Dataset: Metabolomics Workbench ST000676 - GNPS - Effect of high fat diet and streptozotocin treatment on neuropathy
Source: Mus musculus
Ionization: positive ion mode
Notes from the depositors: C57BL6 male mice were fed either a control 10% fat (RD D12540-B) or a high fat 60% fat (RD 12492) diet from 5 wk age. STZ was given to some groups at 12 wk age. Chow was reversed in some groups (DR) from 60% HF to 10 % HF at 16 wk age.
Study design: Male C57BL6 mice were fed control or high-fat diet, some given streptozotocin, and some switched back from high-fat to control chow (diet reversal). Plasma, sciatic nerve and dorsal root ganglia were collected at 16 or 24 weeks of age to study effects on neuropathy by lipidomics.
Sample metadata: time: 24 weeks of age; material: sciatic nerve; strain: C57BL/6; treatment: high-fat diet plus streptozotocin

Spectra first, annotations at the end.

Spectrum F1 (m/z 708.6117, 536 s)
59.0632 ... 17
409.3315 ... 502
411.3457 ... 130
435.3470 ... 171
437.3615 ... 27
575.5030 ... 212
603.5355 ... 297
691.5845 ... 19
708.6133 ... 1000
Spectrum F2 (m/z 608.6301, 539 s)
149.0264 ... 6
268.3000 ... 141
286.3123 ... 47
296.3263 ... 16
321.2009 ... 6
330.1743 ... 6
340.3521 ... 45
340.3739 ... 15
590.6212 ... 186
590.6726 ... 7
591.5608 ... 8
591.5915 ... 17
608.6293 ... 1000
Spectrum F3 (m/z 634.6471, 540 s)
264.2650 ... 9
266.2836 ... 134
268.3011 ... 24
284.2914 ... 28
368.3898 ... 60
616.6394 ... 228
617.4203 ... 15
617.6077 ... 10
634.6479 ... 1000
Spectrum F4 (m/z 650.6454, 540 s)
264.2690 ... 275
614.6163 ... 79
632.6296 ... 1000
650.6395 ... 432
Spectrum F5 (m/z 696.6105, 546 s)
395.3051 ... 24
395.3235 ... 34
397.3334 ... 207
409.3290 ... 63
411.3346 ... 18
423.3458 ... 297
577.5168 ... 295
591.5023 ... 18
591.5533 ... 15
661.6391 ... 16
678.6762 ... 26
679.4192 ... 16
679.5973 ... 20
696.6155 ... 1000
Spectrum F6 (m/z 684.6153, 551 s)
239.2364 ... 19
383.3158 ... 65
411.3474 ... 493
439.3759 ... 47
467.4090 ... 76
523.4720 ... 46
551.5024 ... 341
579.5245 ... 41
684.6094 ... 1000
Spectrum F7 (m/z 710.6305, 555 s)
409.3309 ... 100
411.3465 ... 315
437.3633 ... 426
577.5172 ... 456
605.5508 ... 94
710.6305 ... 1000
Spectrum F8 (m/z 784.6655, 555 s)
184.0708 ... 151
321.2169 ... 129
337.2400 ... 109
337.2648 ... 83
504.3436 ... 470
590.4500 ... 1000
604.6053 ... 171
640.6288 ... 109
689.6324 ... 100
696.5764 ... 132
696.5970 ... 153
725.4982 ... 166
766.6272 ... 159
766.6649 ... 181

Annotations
F1 (708.6117): Level 3: TG 40:2 | C43H78O6 | [M+NH4]+.
F2 (608.6301): C40H82NO2+; most likely C40H81NO2 as [M+H]+. No structure assigned.
Chance of each structure for C40H81NO2 [M+H]+: 30% N-[(2S,3R)-3-hydroxyoctadecan-2-yl]docosanamide, CCCCCCCCCCCCCCCCCCCCCC(=O)NC(C)C(O)CCCCCCCCCCCCCCC | 5% CCCCCCCCCCCCCCCCCCCCCC(=O)NC(CO)CCCCCCCCCCCCCCCC (in silico) | 65% something else
F3 (634.6471): Composition C42H84NO2+; not identified further.
F4 (650.6454): C42H84NO3+; most likely C42H83NO3 as [M+H]+. No structure assigned. Likely class: Sphingolipids.
F5 (696.6105): C42H82NO6+; most likely C42H78O6 as [M+NH4]+. No structure assigned.
F6 (684.6153): [M+NH4]+ of TG 38:0, C41H78O6 (rule-based lipid annotation). Only the total of carbons and double bonds is known.
F7 (710.6305): [M+NH4]+ of TG 40:1, C43H80O6 (rule-based lipid annotation). Sum composition; the individual chains are not resolved.
F8 (784.6655): No annotation.
